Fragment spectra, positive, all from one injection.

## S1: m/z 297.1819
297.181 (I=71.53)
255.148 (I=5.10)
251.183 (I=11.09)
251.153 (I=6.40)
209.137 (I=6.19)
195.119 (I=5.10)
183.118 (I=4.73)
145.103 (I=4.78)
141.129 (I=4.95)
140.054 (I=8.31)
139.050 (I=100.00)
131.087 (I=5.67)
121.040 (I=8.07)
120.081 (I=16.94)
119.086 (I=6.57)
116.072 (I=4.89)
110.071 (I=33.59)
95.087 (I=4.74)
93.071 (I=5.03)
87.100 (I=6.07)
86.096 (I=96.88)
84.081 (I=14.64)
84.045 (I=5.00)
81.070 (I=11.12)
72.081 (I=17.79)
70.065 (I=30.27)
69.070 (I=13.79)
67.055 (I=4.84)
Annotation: Composition C15H25N2O4+; not identified further. Elutes at 2.4 min.
Assigned peaks: 297.181: C15H25N2O4+ precursor | 183.118: C14H15+ loss of CH10N2O4 | 139.050: C6H7N2O2+ loss of C9H18O2 | 121.040: C6H5N2O+ loss of C9H20O3 | 120.081: C8H10N+ loss of C7H15NO4 | 119.086: C9H11+ loss of C6H14N2O4 | 116.072: C5H10NO2+ loss of C10H15NO2 | 95.087: C7H11+ | 93.071: C7H9+ | 86.096: C5H12N+ | 84.081: C5H10N+ | 84.045: C4H6NO+ | 81.070: C6H9+ | 72.081: C4H10N+ | 70.065: C4H8N+ | 69.070: C5H9+ | 67.055: C5H7+

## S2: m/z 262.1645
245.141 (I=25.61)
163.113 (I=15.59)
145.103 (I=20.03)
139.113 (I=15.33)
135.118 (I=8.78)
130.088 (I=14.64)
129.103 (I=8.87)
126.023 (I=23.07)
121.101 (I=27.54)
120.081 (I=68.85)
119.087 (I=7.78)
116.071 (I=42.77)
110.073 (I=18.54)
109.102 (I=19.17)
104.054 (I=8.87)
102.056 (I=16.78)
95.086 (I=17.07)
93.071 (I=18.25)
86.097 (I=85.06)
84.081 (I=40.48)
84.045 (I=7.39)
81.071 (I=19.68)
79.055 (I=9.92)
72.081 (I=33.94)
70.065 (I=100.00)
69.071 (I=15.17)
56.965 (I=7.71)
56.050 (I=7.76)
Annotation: Composition C12H24NO5+; not identified further. Elutes at 2.4 min.
Assigned peaks: 135.118: C10H15+ loss of C2H9NO5 | 121.101: C9H13+ loss of C3H11NO5 | 120.081: C8H10N+ loss of C4H14O5 | 119.087: C9H11+ loss of C3H13NO5 | 116.071: C5H10NO2+ loss of C7H14O3 | 109.102: C8H13+ loss of C4H11NO5 | 102.056: C4H8NO2+ loss of C8H16O3 | 95.086: C7H11+ loss of C5H13NO5 | 93.071: C7H9+ loss of C5H15NO5 | 86.097: C5H12N+ loss of C7H12O5 | 84.081: C5H10N+ loss of C7H14O5 | 84.045: C4H6NO+ loss of C8H18O4 | 81.071: C6H9+ loss of C6H15NO5 | 79.055: C6H7+ loss of C6H17NO5 | 72.081: C4H10N+ loss of C8H14O5 | 70.065: C4H8N+ loss of C8H16O5 | 69.071: C5H9+ loss of C7H15NO5 | 56.050: C3H6N+

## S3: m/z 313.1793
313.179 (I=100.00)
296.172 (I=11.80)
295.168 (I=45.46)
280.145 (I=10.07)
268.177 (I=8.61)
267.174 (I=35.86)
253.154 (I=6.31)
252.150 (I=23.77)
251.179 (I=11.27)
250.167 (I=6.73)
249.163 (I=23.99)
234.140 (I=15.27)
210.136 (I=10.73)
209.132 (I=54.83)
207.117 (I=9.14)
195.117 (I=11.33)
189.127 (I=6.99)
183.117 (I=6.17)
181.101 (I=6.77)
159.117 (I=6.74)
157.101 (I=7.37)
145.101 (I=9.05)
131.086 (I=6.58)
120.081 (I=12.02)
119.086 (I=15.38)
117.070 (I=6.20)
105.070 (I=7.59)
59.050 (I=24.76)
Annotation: The ion is best explained as C20H25O3+. Elutes at 2.4 min.
Assigned peaks: 313.179: C20H25O3+ precursor | 295.168: C20H23O2+ loss of H2O | 267.174: C19H23O+ loss of CH2O2 | 251.179: C19H23+ loss of CH2O3 | 249.163: C19H21+ loss of CH2O2 + H2O | 209.132: C16H17+ loss of C4H8O3 | 207.117: C16H15+ loss of C4H10O3 | 195.117: C15H15+ loss of C5H10O3 | 189.127: C13H17O+ loss of C7H8O2 | 183.117: C14H15+ loss of C6H10O3 | 181.101: C14H13+ loss of C6H12O3 | 159.117: C12H15+ loss of C8H10O3 | 157.101: C12H13+ loss of C8H12O3 | 145.101: C11H13+ loss of C9H12O3 | 131.086: C10H11+ loss of C10H14O3 | 119.086: C9H11+ loss of C11H14O3 | 117.070: C9H9+ loss of C11H16O3 | 105.070: C8H9+ | 59.050: C3H7O+

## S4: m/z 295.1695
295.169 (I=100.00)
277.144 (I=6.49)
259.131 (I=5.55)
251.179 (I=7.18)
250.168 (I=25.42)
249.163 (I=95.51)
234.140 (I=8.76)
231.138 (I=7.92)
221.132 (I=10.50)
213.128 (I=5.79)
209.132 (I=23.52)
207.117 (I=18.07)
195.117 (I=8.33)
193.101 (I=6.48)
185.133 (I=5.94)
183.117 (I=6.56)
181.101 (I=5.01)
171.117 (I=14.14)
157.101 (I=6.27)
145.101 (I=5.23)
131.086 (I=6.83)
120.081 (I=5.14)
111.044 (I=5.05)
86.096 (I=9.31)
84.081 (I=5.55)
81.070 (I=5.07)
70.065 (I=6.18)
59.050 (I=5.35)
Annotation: Composition C20H23O2+; not identified further. This ion alone may not settle the call. Elutes at 2.4 min.
Assigned peaks: 295.169: C20H23O2+ precursor | 251.179: C19H23+ loss of CO2 | 249.163: C19H21+ loss of CH2O2 | 231.138: C15H19O2+ loss of C5H4 | 221.132: C17H17+ loss of C3H6O2 | 213.128: C15H17O+ loss of C5H6O | 209.132: C16H17+ loss of C4H6O2 | 207.117: C16H15+ loss of C4H8O2 | 195.117: C15H15+ loss of C5H8O2 | 193.101: C15H13+ loss of C5H10O2 | 185.133: C14H17+ loss of C6H6O2 | 183.117: C14H15+ loss of C6H8O2 | 181.101: C14H13+ loss of C6H10O2 | 171.117: C13H15+ loss of C7H8O2 | 157.101: C12H13+ loss of C8H10O2 | 145.101: C11H13+ loss of C9H10O2 | 131.086: C10H11+ loss of C10H12O2 | 111.044: C6H7O2+ loss of C14H16 | 81.070: C6H9+ | 59.050: C3H7O+

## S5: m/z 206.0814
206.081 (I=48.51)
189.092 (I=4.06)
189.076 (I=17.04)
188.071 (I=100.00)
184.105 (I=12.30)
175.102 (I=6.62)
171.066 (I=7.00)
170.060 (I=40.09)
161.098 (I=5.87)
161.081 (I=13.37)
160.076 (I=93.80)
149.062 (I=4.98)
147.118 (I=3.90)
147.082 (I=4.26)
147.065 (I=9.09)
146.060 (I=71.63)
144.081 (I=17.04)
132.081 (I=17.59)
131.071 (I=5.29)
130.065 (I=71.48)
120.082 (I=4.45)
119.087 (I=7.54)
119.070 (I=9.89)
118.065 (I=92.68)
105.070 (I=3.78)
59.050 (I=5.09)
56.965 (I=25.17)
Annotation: [M+H]+, C11H11NO3, O=C(O)C(O)Cc1c[nH]c2ccccc12, Indolelactic acid [level 2]. Compound class: Organoheterocyclic compounds / Indoles and derivatives. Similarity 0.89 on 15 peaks. Elutes at 2.5 min.
Assigned peaks: 206.081: C11H12NO3+ precursor | 188.071: C11H10NO2+ loss of H2O | 170.060: C11H8NO+ loss of 2 H2O | 160.076: C10H10NO+ loss of CH2O2 | 146.060: C9H8NO+ loss of C2H4O2 | 144.081: C10H10N+ loss of CH2O3 | 132.081: C9H10N+ loss of C2H2O3 | 130.065: C9H8N+ indolylmethyl (quinolinium) | 118.065: C8H8N+ loss of C3H4O3

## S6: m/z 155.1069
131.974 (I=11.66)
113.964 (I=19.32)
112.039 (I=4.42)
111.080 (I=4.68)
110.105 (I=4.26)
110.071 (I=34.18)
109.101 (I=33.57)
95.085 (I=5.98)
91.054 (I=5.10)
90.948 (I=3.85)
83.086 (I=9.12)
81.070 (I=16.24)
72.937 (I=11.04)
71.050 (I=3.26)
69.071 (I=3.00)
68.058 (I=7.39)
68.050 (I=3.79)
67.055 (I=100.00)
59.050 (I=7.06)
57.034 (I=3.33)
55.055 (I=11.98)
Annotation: Composition C9H15O2+; not identified further. Possibly formed in the source. Elutes at 2.5 min.
Assigned peaks: 111.080: C7H11O+ loss of C2H4O | 109.101: C8H13+ loss of CH2O2 | 95.085: C7H11+ loss of C2H4O2 | 91.054: C7H7+ loss of C2H8O2 | 83.086: C6H11+ loss of C3H4O2 | 81.070: C6H9+ loss of C3H6O2 | 67.055: C5H7+ loss of C4H8O2 | 59.050: C3H7O+ loss of C6H8O | 55.055: C4H7+ loss of C5H8O2

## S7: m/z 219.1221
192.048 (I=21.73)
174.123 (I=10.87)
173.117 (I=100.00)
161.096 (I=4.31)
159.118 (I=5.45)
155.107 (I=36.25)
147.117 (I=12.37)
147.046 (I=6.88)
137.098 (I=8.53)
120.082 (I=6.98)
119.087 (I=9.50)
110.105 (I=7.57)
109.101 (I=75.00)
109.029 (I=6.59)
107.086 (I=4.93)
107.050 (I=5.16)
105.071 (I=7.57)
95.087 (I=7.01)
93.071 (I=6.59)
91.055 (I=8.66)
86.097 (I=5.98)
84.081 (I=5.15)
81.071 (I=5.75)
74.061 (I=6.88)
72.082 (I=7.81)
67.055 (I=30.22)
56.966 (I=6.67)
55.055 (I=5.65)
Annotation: Ion C10H19O5+, likely [M+H]+ of C10H18O5; structure open. Elutes at 2.6 min.
Assigned peaks: 173.117: C9H17O3+ loss of CH2O2 | 155.107: C9H15O2+ loss of CH2O2 + H2O | 119.087: C9H11+ loss of CH8O5 | 109.101: C8H13+ loss of C2H6O5 | 109.029: C6H5O2+ loss of C4H14O3 | 107.086: C8H11+ loss of C2H8O5 | 107.050: C7H7O+ loss of C3H12O4 | 105.071: C8H9+ loss of C2H10O5 | 95.087: C7H11+ loss of C3H8O5 | 93.071: C7H9+ loss of C3H10O5 | 91.055: C7H7+ loss of C3H12O5 | 81.071: C6H9+ loss of C4H10O5 | 67.055: C5H7+ loss of C5H12O5 | 55.055: C4H7+ loss of C6H12O5
Candidates for C10H18O5 [M+H]+, with the chance of each: 2-Hydroxydecanedioic acid, O=C(O)CCCCCCCC(O)C(=O)O: 44% | not listed: 56%

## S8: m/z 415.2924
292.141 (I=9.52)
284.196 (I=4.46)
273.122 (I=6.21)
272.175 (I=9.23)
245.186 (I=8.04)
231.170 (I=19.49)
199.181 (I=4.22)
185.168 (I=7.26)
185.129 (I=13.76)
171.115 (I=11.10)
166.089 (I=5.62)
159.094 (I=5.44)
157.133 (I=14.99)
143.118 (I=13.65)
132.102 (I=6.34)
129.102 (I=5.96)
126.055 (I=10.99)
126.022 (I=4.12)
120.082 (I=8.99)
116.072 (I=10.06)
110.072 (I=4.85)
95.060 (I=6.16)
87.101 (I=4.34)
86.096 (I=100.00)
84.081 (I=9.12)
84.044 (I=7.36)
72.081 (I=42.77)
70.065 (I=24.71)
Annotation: Ion C20H39N4O5+, likely [M+H]+ of C20H38N4O5; structure open. Elutes at 2.6 min.
Assigned peaks: 284.196: C14H26N3O3+ loss of C6H13NO2 | 245.186: C12H25N2O3+ loss of C8H14N2O2 | 231.170: C11H23N2O3+ loss of C9H16N2O2 | 199.181: C11H23N2O+ | 185.129: C9H17N2O2+ | 171.115: C13H15+ | 157.133: C8H17N2O+ | 143.118: C7H15N2O+ | 132.102: C6H14NO2+ | 129.102: C6H13N2O+ | 126.055: C6H8NO2+ | 116.072: C5H10NO2+ | 95.060: C5H7N2+ | 86.096: C5H12N+ | 84.081: C5H10N+ | 84.044: C4H6NO+ | 72.081: C4H10N+ | 70.065: C4H8N+

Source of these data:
Species: Mus musculus
MS platform: Q-Exactive
Study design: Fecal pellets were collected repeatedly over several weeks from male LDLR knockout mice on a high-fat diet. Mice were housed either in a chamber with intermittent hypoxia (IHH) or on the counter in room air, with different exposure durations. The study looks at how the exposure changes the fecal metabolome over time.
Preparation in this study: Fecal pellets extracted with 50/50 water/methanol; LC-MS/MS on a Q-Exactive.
Medium: high-fat diet
Time: collection 6
Setting: In chamber
Material: feces
Treatment: intermittent hypoxia (IHH)
Cage: 10
Latitude and longitude as deposited: 32.84 N, 117.26 W
Dose: 4 weeks
Extract: 50/50 water/methanol
Genotype: LDLR knockout
Study: Mouse Fecal Metabolites
Keywords: Mouse, Fecal, Feces
Repository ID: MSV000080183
